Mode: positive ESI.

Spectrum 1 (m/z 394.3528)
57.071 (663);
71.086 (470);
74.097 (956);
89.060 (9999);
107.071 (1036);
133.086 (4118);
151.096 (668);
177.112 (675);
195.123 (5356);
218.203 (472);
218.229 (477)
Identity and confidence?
Ion C21H48NO5+, likely [M+NH4]+ of C21H44O5; structure open. Likely class: Organooxygen compounds. It comes off at 662 s.
Possible structures for C21H44O5 [M+NH4]+ (probability): 2-[2-[2-(2-tridecoxyethoxy)ethoxy]ethoxy]ethanol, CCCCCCCCCCCCCOCCOCCOCCOCCO (13%) | 2-[2-[2-(2-tridecan-7-yloxyethoxy)ethoxy]ethoxy]ethanol, CCCCCCC(CCCCCC)OCCOCCOCCOCCO (6%) | CCCCCCCCCCCC(C)OCCOCCOCCOCCO (in silico) (4%) | none of these (77%)
Peak formulas, by exact mass: 57.071 C4H9+ | 71.086 C5H11+ | 107.071 C4H11O3+ | 151.096 C6H15O4+ | 195.123 C8H19O5+

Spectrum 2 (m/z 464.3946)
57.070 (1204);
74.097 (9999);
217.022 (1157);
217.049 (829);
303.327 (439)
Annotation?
The ion is C25H54NO6+. This ion alone may not settle the call. It comes off at 663 s.
Peak formulas, by exact mass: 57.070 C4H9+ | 74.097 C4H12N+

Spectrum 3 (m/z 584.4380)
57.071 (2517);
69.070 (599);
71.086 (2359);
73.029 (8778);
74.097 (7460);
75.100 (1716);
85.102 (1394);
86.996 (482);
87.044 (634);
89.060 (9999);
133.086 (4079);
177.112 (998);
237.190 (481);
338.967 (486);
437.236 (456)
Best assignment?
The ion is C29H62NO10+. It comes off at 667 s.
Peak formulas, by exact mass: 57.071 C4H9+ | 69.070 C5H9+ | 71.086 C5H11+ | 73.029 C3H5O2+ | 85.102 C6H13+ | 87.044 C4H7O2+ | 89.060 C4H9O2+ | 133.086 C6H13O3+ | 177.112 C8H17O4+

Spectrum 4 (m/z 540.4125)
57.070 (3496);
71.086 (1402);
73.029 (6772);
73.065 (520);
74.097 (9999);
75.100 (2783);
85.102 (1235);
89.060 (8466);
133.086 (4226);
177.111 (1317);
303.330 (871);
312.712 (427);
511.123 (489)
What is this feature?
The ion is C27H58NO9+. It comes off at 667 s.
Peak formulas, by exact mass: 57.070 C4H9+ | 71.086 C5H11+ | 73.029 C3H5O2+ | 73.065 C4H9O+ | 85.102 C6H13+ | 89.060 C4H9O2+ | 133.086 C6H13O3+

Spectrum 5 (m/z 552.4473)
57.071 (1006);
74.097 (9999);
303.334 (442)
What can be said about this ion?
The ion is C29H62NO8+. This ion alone may not settle the call. It comes off at 668 s.
Peak formulas, by exact mass: 57.071 C4H9+ | 74.097 C4H12N+

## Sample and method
Instrument: Q Exactive HF
Preparation in this study: Venom samples analysed native or reduced with TCEP; top-down LC-MS/MS on Q Exactive HF.
Run type: pooled QC
Study: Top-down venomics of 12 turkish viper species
